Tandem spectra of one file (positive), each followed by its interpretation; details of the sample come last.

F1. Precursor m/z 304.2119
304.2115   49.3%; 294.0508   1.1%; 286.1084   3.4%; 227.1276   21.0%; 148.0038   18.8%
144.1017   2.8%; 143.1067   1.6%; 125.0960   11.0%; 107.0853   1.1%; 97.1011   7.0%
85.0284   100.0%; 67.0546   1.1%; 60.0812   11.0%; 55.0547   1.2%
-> CAR 8:0;O, C15H29NO5, [M+H]+; acylcarnitine by its class-specific fragments. Elutes at 130 s.
Peak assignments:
  m/z 60.0812 C3H10N+
  m/z 85.0284 C4H5O2+
  m/z 97.1011 C7H13+
  m/z 125.0960 C8H13O+
  m/z 227.1276 C12H19O4+ (C3H11NO lost)
  m/z 304.2115 C15H30NO5+ precursor

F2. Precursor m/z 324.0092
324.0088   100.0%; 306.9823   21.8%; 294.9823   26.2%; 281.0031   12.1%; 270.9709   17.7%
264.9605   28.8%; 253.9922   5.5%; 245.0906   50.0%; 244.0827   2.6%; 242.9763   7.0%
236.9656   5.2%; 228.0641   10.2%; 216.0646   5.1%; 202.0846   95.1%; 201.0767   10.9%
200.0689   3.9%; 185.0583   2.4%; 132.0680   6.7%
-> C11H11BrN5O2+; most likely C11H10BrN5O2 as [M+H]+. No structure assigned. Likely class: Pyrroloazepines. (p = 0.99). Elutes at 132 s.
Peak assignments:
  m/z 201.0767 C10H9N4O+
  m/z 202.0846 C10H10N4O+•
  m/z 228.0641 C11H8N4O2+•
  m/z 236.9656 C9H6BrN2O+ (C2H5N3O lost)
  m/z 242.9763 C8H8BrN2O2+ (C3H3N3 lost)
  m/z 245.0906 C11H11N5O2+•
  m/z 253.9922 C9H9BrN3O+ (C2H2N2O lost)
  m/z 264.9605 C10H6BrN2O2+ (CH5N3 lost)
  m/z 281.0031 C10H10BrN4O+ (HNCO lost)
  m/z 294.9823 C10H8BrN4O2+ (CH3N lost)
  m/z 306.9823 C11H8BrN4O2+ (NH3 lost)
  m/z 324.0088 C11H11BrN5O2+ precursor
Possible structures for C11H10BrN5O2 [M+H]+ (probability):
  10Z-Hymenialdisine, NC1=NC(=O)C(=C2CCNC(=O)c3[nH]c(Br)cc32)N1: 30%
  Nc1nc(O)c(C2=CCNC(=O)c3[nH]cc(Br)c32)[nH]1: 19%
  other: 51%

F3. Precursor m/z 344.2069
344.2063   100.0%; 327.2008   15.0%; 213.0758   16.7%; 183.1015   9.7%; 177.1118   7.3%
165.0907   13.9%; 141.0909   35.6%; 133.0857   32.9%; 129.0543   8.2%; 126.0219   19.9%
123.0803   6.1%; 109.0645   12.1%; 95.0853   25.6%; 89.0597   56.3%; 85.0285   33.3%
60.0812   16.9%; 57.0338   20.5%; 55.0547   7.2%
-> Fragments are those of a acylcarnitine. Mass fits CAR 10:2;O2, C17H29NO6, as [M+H]+. Elutes at 133 s.
Peak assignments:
  m/z 55.0547 C4H7+
  m/z 57.0338 C3H5O+
  m/z 60.0812 C3H10N+
  m/z 85.0285 C4H5O2+
  m/z 89.0597 C4H9O2+
  m/z 95.0853 C7H11+
  m/z 109.0645 C7H9O+
  m/z 123.0803 C8H11O+
  m/z 129.0543 C6H9O3+
  m/z 141.0909 C8H13O2+
  m/z 165.0907 C10H13O2+
  m/z 177.1118 C8H17O4+
  m/z 183.1015 C10H15O3+
  m/z 213.0758 C10H13O5+
  m/z 344.2063 C17H30NO6+ precursor

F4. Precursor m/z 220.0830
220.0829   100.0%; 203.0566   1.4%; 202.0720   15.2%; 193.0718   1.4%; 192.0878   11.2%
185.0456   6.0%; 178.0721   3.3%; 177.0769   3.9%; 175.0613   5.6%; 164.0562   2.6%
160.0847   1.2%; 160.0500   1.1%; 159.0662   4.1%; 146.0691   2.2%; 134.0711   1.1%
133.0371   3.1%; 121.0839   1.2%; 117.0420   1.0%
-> Level 2: C9H9N5O2 | [M+H]+ | CCC(=O)c1cnc2[nH]c(N)nc(=O)c2n1. Elutes at 136 s.
Peak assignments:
  m/z 134.0711 C7H8N3+ (C2H2N2O2 lost)
  m/z 159.0662 C8H7N4+ (CH3NO2 lost)
  m/z 160.0500 C8H6N3O+ (CH4N2O lost)
  m/z 164.0562 C6H6N5O+ from *c1cnc2[nH]c(N)nc(=O)c2n1
  m/z 175.0613 C8H7N4O+ (CH3NO lost)
  m/z 177.0769 C8H9N4O+ (HNCO lost)
  m/z 178.0721 C7H8N5O+ (C2H2O lost)
  m/z 185.0456 C9H5N4O+ (H2O + NH3 lost)
  m/z 192.0878 C8H10N5O+ (CO lost)
  m/z 193.0718 C8H9N4O2+ (HCN lost)
  m/z 202.0720 C9H8N5O+ (H2O lost)
  m/z 203.0566 C9H7N4O2+ (NH3 lost)
  m/z 220.0829 C9H10N5O2+ precursor

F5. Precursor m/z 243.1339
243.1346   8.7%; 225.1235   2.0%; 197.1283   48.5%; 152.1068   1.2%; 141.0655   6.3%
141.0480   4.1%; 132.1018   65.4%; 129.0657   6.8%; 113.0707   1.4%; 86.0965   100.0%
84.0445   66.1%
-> C11H19N2O4+; most likely C11H18N2O4 as [M+H]+. No structure assigned. (p = 0.83). Elutes at 137 s.
Peak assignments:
  m/z 84.0445 C4H6NO+
  m/z 86.0965 C5H12N+
  m/z 129.0657 C5H9N2O2+
  m/z 132.1018 C6H14NO2+
  m/z 141.0655 C6H9N2O2+
  m/z 197.1283 C10H17N2O2+ (CH2O2 lost)
  m/z 243.1346 C11H19N2O4+ precursor
Possible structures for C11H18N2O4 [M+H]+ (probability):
  3-(5-butan-2-yl-3,6-dioxopiperazin-2-yl)propanoic acid, CCC(C)C1NC(=O)C(CCC(=O)O)NC1=O: 4%
  PyroglutamylIsoleucine, CCC(C)C(NC(=O)C1CCC(=O)N1)C(=O)O: 4%
  Pyroglutamylleucine, CC(C)CC(NC(=O)C1CCC(=O)N1)C(=O)O: 4%
  other: 88%

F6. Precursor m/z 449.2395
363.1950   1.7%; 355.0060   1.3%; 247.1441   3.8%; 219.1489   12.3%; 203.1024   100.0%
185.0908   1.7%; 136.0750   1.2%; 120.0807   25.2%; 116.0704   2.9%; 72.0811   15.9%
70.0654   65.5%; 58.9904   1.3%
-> C22H33N4O6+; most likely C22H32N4O6 as [M+H]+. No structure assigned. (p = 0.99). Elutes at 137 s.
Peak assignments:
  m/z 70.0654 C4H8N+
  m/z 72.0811 C4H10N+
  m/z 120.0807 C8H10N+
  m/z 203.1024 C8H15N2O4+
  m/z 219.1489 C13H19N2O+
Possible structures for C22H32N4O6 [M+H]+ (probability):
  CC(C)C(N)C(=O)NC(Cc1ccccc1)C(=O)N1CCCC1C(=O)NC(CO)C(=O)O (in silico): 21%
  other: 79%

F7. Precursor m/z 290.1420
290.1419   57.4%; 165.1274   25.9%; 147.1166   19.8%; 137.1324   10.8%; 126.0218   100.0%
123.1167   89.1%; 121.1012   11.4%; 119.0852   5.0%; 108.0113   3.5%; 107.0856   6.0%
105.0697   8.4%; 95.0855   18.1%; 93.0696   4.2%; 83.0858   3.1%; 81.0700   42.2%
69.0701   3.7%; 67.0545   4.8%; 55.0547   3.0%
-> C13H24NO4S+; most likely C13H23NO4S as [M+H]+. No structure assigned. (p = 0.86). Elutes at 138 s.
Peak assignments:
  m/z 67.0545 C5H7+
  m/z 81.0700 C6H9+
  m/z 93.0696 C7H9+
  m/z 95.0855 C7H11+
  m/z 105.0697 C8H9+
  m/z 107.0856 C8H11+
  m/z 119.0852 C9H11+
  m/z 126.0218 C2H8NO3S+
  m/z 137.1324 C10H17+
  m/z 147.1166 C11H15+
  m/z 165.1274 C11H17O+
  m/z 290.1419 C13H24NO4S+ precursor
Possible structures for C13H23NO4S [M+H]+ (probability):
  CC(C)=CCCC(C)=CCC(=O)NCCS(=O)(=O)O (in silico): 17%
  other: 83%

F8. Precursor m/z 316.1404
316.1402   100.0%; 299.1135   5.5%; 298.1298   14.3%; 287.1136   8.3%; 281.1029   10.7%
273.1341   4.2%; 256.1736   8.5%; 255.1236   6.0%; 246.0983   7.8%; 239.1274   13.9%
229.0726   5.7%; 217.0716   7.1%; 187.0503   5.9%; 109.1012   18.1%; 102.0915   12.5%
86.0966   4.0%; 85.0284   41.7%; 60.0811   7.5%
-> Tentative composition C15H18N5O3+. (p = 0.76). Elutes at 142 s.
Peak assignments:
  m/z 60.0811 C3H10N+
  m/z 85.0284 C4H5O2+
  m/z 86.0966 C5H12N+
  m/z 102.0915 C5H12NO+
  m/z 109.1012 C8H13+
  m/z 187.0503 C10H7N2O2+
  m/z 217.0716 C10H9N4O2+ (C5H9NO lost)
  m/z 229.0726 C11H9N4O2+ (C4H9NO lost)
  m/z 246.0983 C11H12N5O2+ (C4H6O lost)
  m/z 255.1236 C14H15N4O+ (CH3NO2 lost)
  m/z 273.1341 C14H17N4O2+ (HNCO lost)
  m/z 281.1029 C15H13N4O2+ (H2O + NH3 lost)
  m/z 287.1136 C14H15N4O3+ (CH3N lost)
  m/z 298.1298 C15H16N5O2+ (H2O lost)
  m/z 299.1135 C15H15N4O3+ (NH3 lost)
  m/z 316.1402 C15H18N5O3+ precursor

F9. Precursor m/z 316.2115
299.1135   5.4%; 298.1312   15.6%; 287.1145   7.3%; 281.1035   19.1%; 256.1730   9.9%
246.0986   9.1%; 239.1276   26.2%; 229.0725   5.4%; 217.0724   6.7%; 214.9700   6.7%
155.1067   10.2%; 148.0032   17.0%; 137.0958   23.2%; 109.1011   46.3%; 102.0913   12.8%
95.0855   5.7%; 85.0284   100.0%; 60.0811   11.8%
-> [M+H]+ of CAR 9:1;O, C16H29NO5 (rule-based lipid annotation). Elutes at 143 s.
Peak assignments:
  m/z 60.0811 C3H10N+
  m/z 85.0284 C4H5O2+
  m/z 95.0855 C7H11+
  m/z 102.0913 C5H12NO+
  m/z 109.1011 C8H13+
  m/z 137.0958 C9H13O+
  m/z 155.1067 C9H15O2+
  m/z 239.1276 C13H19O4+ (C3H11NO lost)

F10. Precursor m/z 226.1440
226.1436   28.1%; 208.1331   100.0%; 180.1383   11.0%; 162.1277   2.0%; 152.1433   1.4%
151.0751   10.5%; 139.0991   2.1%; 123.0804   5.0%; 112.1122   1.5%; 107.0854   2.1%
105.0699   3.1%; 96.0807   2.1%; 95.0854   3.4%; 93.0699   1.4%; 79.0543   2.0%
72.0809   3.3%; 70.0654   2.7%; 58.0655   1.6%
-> C12H20NO3+; most likely C12H19NO3 as [M+H]+. No structure assigned. (p = 0.90). Elutes at 147 s.
Peak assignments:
  m/z 123.0804 C8H11O+
  m/z 151.0751 C9H11O2+ (C3H9NO lost)
  m/z 180.1383 C11H18NO+ (CH2O2 lost)
  m/z 208.1331 C12H18NO2+ (H2O lost)
  m/z 226.1436 C12H20NO3+ precursor

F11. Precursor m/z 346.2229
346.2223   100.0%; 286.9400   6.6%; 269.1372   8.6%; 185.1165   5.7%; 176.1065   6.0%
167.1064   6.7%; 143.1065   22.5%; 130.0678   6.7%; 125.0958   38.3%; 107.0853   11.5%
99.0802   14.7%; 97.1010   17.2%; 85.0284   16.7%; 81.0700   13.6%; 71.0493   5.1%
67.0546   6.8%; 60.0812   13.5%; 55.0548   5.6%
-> acylcarnitine; CAR 10:1;O2; C17H31NO6; [M+H]+. Elutes at 153 s.
Peak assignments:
  m/z 55.0548 C4H7+
  m/z 60.0812 C3H10N+
  m/z 67.0546 C5H7+
  m/z 71.0493 C4H7O+
  m/z 81.0700 C6H9+
  m/z 85.0284 C4H5O2+
  m/z 97.1010 C7H13+
  m/z 99.0802 C6H11O+
  m/z 107.0853 C8H11+
  m/z 125.0958 C8H13O+
  m/z 143.1065 C8H15O2+
  m/z 167.1064 C10H15O2+
  m/z 176.1065 C11H14NO+
  m/z 185.1165 C10H17O3+
  m/z 269.1372 C14H21O5+ (C3H11NO lost)
  m/z 346.2223 C17H32NO6+ precursor

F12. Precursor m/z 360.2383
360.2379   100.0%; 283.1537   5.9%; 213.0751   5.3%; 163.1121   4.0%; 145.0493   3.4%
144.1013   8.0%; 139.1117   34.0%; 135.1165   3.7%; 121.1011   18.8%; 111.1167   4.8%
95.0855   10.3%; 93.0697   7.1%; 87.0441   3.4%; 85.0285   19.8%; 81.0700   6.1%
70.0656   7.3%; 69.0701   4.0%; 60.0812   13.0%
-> Level 3: CAR 11:1;O2 | C18H33NO6 | [M+H]+. Elutes at 154 s.
Peak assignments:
  m/z 60.0812 C3H10N+
  m/z 69.0701 C5H9+
  m/z 70.0656 C4H8N+
  m/z 81.0700 C6H9+
  m/z 85.0285 C4H5O2+
  m/z 87.0441 C4H7O2+
  m/z 93.0697 C7H9+
  m/z 95.0855 C7H11+
  m/z 111.1167 C8H15+
  m/z 139.1117 C9H15O+
  m/z 144.1013 C7H14NO2+
  m/z 145.0493 C6H9O4+
  m/z 163.1121 C11H15O+
  m/z 283.1537 C15H23O5+ (C3H11NO lost)
  m/z 360.2379 C18H34NO6+ precursor

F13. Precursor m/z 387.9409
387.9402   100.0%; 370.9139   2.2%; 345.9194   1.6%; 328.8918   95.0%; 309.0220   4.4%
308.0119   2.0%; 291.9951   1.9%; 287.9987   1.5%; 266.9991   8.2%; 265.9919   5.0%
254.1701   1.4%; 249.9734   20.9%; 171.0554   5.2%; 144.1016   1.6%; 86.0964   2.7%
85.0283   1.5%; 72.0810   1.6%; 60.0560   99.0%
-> C11H12Br2N5O+; most likely C11H11Br2N5O as [M+H]+. No structure assigned. (p = 0.97). Elutes at 155 s.
Peak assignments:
  m/z 171.0554 C10H7N2O+
  m/z 249.9734 C10H7BrN2O+•
  m/z 265.9919 C10H9BrN3O+
  m/z 328.8918 C10H7Br2N2O+ (CH5N3 lost)
  m/z 387.9402 C11H12Br2N5O+ precursor
Possible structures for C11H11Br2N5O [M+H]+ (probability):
  cylindradine A, NC1=NC2c3[nH]c(Br)c(Br)c3C(=O)N3CCCC23N1: 17%
  Dibromoisophakellin, N=C1NC2c3c([nH]c(Br)c3Br)C(=O)N3CCCC23N1: 13%
  Dibromophakellin - CASMI2016 Category 1 - Challenge 6, NC1=NC2n3c(cc(Br)c3Br)C(=O)N3CCCC23N1: 6%
  other: 64%

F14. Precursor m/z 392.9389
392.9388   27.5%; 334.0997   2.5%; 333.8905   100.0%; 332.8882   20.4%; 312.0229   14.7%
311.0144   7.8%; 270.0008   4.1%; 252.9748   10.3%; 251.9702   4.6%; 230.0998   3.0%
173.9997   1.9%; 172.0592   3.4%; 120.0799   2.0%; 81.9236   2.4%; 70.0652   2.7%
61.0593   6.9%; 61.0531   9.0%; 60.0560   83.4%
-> No confident match or formula. Elutes at 161 s.

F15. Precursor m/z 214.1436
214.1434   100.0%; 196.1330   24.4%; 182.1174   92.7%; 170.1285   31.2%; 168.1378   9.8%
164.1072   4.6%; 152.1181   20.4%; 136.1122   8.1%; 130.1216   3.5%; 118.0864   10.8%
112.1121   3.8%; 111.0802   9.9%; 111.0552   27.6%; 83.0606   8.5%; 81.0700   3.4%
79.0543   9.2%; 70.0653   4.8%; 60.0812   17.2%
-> Composition C11H20NO3+; not identified further. (p = 0.99). Elutes at 162 s.
Peak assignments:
  m/z 60.0812 C3H10N+
  m/z 70.0653 C4H8N+
  m/z 79.0543 C6H7+
  m/z 111.0802 C7H11O+
  m/z 112.1121 C7H14N+
  m/z 118.0864 C5H12NO2+ (C6H8O lost)
  m/z 136.1122 C9H14N+ (C2H6O3 lost)
  m/z 164.1072 C10H14NO+ (CH6O2 lost)
  m/z 168.1378 C10H18NO+ (CH2O2 lost)
  m/z 182.1174 C10H16NO2+ (CH4O lost)
  m/z 196.1330 C11H18NO2+ (H2O lost)
  m/z 214.1434 C11H20NO3+ precursor

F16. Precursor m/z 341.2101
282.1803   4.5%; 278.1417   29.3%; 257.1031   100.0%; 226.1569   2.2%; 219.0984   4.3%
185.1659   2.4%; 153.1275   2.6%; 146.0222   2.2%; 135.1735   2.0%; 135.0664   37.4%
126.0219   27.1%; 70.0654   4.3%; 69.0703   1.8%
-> No confident match or formula. Elutes at 162 s.

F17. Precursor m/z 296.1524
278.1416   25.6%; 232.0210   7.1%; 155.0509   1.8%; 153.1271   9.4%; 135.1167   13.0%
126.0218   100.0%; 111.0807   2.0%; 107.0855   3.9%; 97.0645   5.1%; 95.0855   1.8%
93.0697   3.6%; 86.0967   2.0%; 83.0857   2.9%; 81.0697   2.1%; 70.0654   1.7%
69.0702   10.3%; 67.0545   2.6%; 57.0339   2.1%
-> C12H26NO5S+; most likely C12H25NO5S as [M+H]+. No structure assigned. Likely class: Fatty Acyls. (p = 0.97). Elutes at 164 s.
Peak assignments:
  m/z 69.0702 C5H9+
  m/z 97.0645 C6H9O+
  m/z 126.0218 C2H8NO3S+
  m/z 153.1271 C10H17O+
  m/z 278.1416 C12H24NO4S+ (H2O lost)

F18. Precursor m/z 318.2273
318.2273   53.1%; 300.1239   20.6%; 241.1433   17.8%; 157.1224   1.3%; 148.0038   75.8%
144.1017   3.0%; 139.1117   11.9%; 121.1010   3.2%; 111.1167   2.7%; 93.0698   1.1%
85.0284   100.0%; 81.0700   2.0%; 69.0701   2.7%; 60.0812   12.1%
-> Lipid: CAR 9:0;O (C16H31NO5, [M+H]+). Elutes at 165 s.
Peak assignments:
  m/z 60.0812 C3H10N+
  m/z 85.0284 C4H5O2+
  m/z 139.1117 C9H15O+
  m/z 241.1433 C13H21O4+ (C3H11NO lost)
  m/z 318.2273 C16H32NO5+ precursor

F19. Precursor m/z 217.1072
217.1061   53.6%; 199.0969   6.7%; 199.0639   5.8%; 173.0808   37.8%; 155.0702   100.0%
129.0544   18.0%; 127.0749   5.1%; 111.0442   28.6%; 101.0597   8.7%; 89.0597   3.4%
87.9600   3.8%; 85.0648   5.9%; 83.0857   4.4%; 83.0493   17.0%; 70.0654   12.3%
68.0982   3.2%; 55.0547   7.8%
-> Level 4: C10H16O5 | [M+H]+. Elutes at 167 s.
Peak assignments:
  m/z 55.0547 C4H7+
  m/z 83.0493 C5H7O+
  m/z 83.0857 C6H11+
  m/z 85.0648 C5H9O+
  m/z 101.0597 C5H9O2+
  m/z 111.0442 C6H7O2+
  m/z 127.0749 C7H11O2+ (C3H6O3 lost)
  m/z 129.0544 C6H9O3+ (C4H8O2 lost)
  m/z 155.0702 C8H11O3+ (C2H6O2 lost)
  m/z 173.0808 C8H13O4+ (C2H4O lost)
  m/z 199.0969 C10H15O4+ (H2O lost)
  m/z 217.1061 C10H17O5+ precursor

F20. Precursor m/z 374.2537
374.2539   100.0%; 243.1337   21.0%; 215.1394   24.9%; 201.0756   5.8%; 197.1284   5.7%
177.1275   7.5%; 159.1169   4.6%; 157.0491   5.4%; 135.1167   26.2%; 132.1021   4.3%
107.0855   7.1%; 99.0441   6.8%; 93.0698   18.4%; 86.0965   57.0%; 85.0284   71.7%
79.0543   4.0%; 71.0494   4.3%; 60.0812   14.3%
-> Lipid: CAR 12:1;O2 (C19H35NO6, [M+H]+). Elutes at 170 s.
Peak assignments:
  m/z 60.0812 C3H10N+
  m/z 71.0494 C4H7O+
  m/z 79.0543 C6H7+
  m/z 85.0284 C4H5O2+
  m/z 86.0965 C5H12N+
  m/z 93.0698 C7H9+
  m/z 99.0441 C5H7O2+
  m/z 107.0855 C8H11+
  m/z 132.1021 C6H14NO2+
  m/z 157.0491 C7H9O4+
  m/z 159.1169 C12H15+
  m/z 177.1275 C12H17O+
  m/z 201.0756 C9H13O5+
  m/z 374.2539 C19H36NO6+ precursor

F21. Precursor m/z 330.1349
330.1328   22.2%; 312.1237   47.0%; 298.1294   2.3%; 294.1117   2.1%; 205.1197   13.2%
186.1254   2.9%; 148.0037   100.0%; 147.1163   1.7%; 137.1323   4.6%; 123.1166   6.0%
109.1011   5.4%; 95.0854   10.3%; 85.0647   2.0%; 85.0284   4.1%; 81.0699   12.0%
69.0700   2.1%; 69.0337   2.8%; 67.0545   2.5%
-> C13H25NNaO5S+; most likely C13H25NO5S as [M+Na]+. No structure assigned. (p = 0.96). Elutes at 171 s.
Peak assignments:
  m/z 81.0699 C6H9+
  m/z 85.0284 C4H5O2+
  m/z 95.0854 C7H11+
  m/z 109.1011 C8H13+
  m/z 137.1323 C10H17+
  m/z 205.1197 C11H18NaO2+
  m/z 312.1237 C13H23NNaO4S+ (H2O lost)
  m/z 330.1328 C13H25NNaO5S+ precursor

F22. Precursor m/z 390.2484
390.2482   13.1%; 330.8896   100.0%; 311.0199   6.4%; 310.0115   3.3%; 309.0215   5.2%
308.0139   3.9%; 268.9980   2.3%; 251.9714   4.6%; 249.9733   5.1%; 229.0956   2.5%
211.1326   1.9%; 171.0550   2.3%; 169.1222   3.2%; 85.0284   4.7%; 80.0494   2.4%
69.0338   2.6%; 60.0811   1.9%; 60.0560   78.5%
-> Not annotated. Elutes at 174 s.

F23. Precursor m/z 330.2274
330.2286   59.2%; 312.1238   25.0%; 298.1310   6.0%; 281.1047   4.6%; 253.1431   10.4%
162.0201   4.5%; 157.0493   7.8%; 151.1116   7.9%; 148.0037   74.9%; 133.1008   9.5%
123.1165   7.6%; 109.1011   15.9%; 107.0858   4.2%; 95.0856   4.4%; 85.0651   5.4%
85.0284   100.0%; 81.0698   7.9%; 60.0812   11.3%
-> CAR 10:1;O, C17H31NO5, [M+H]+; acylcarnitine by its class-specific fragments. Elutes at 174 s.
Peak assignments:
  m/z 60.0812 C3H10N+
  m/z 81.0698 C6H9+
  m/z 85.0284 C4H5O2+
  m/z 85.0651 C5H9O+
  m/z 95.0856 C7H11+
  m/z 107.0858 C8H11+
  m/z 109.1011 C8H13+
  m/z 151.1116 C10H15O+
  m/z 157.0493 C7H9O4+
  m/z 253.1431 C14H21O4+ (C3H11NO lost)
  m/z 330.2286 C17H32NO5+ precursor

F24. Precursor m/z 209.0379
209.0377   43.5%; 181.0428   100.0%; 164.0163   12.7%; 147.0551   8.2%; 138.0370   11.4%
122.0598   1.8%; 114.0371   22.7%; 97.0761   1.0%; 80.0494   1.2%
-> Best formula C9H8N2O2S as [M+H]+; not identified further. Elutes at 175 s.
Peak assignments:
  m/z 138.0370 C7H8NS+ (C2HNO2 lost)
  m/z 147.0551 C8H7N2O+ (CH2OS lost)
  m/z 164.0163 C8H6NOS+ (CH3NO lost)
  m/z 181.0428 C8H9N2OS+ (CO lost)
  m/z 209.0377 C9H9N2O2S+ precursor

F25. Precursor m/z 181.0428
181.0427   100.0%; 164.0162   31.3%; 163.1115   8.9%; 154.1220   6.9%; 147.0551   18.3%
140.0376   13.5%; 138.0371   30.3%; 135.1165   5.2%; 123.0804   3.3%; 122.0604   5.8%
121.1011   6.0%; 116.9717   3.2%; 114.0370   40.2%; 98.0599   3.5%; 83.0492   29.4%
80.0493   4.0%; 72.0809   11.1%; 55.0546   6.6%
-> Composition C8H9N2OS+; not identified further. (p = 0.94). Elutes at 175 s.
Peak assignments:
  m/z 55.0546 C4H7+
  m/z 80.0493 C5H6N+
  m/z 83.0492 C5H7O+ (C3H2N2S lost)
  m/z 114.0370 C5H8NS+ (C3HNO lost)
  m/z 122.0604 C7H8NO+ (CHNS lost)
  m/z 138.0371 C7H8NS+ (HNCO lost)
  m/z 147.0551 C8H7N2O+ (H2S lost)
  m/z 164.0162 C8H6NOS+ (NH3 lost)
  m/z 181.0427 C8H9N2OS+ precursor

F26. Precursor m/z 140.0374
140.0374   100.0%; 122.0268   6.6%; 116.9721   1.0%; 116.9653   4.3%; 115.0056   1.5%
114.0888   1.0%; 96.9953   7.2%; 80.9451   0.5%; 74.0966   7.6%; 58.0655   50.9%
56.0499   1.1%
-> Composition C3H10NO3S+; not identified further. (p = 1.00). Elutes at 176 s.
Peak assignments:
  m/z 58.0655 C3H8N+ (H2O3S lost)
  m/z 96.9953 CH5O3S+ (C2H5N lost)
  m/z 122.0268 C3H8NO2S+ (H2O lost)
  m/z 140.0374 C3H10NO3S+ precursor

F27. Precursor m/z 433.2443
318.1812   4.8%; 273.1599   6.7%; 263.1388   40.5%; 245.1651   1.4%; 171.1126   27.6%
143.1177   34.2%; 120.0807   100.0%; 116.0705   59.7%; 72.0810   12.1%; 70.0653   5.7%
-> C22H33N4O5+; most likely C22H32N4O5 as [M+H]+. No structure assigned. (p = 0.98). Elutes at 176 s.
Peak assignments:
  m/z 70.0653 C4H8N+
  m/z 72.0810 C4H10N+
  m/z 116.0705 C5H10NO2+
  m/z 120.0807 C8H10N+
  m/z 143.1177 C7H15N2O+
  m/z 171.1126 C8H15N2O2+
  m/z 263.1388 C14H19N2O3+
  m/z 273.1599 C16H21N2O2+
  m/z 318.1812 C17H24N3O3+
Possible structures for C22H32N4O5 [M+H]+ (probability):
  CC(N)C(=O)NC(C(=O)NC(Cc1ccccc1)C(=O)N1CCCC1C(=O)O)C(C)C (in silico): 14%
  other: 86%

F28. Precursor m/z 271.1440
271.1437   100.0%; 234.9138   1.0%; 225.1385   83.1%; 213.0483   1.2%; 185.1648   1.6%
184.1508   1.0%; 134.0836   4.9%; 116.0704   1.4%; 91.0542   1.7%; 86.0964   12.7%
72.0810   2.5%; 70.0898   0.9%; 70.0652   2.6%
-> C16H19N2O2+; most likely C16H18N2O2 as [M+H]+. No structure assigned. (p = 0.91). Elutes at 177 s.
Peak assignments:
  m/z 86.0964 C5H12N+
  m/z 225.1385 C15H17N2+ (CH2O2 lost)
  m/z 271.1437 C16H19N2O2+ precursor

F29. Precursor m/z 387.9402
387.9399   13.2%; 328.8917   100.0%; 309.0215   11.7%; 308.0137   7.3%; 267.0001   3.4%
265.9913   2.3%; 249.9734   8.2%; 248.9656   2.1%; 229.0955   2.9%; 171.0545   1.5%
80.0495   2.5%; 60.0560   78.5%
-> C11H12Br2N5O+; most likely C11H11Br2N5O as [M+H]+. No structure assigned. Likely class: Carboxylic acids and derivatives. (p = 0.97). Elutes at 178 s.
Peak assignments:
  m/z 308.0137 C11H11BrN5O+ (HBr lost)
  m/z 309.0215 C11H12BrN5O+•
  m/z 328.8917 C10H7Br2N2O+ (CH5N3 lost)
  m/z 387.9399 C11H12Br2N5O+ precursor
Possible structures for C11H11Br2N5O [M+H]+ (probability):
  cylindradine A, NC1=NC2c3[nH]c(Br)c(Br)c3C(=O)N3CCCC23N1: 17%
  Dibromoisophakellin, N=C1NC2c3c([nH]c(Br)c3Br)C(=O)N3CCCC23N1: 13%
  Dibromophakellin - CASMI2016 Category 1 - Challenge 6, NC1=NC2n3c(cc(Br)c3Br)C(=O)N3CCCC23N1: 6%
  other: 64%

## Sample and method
Source given for the study: environmental samples
Acquired on: Q Exactive
Method: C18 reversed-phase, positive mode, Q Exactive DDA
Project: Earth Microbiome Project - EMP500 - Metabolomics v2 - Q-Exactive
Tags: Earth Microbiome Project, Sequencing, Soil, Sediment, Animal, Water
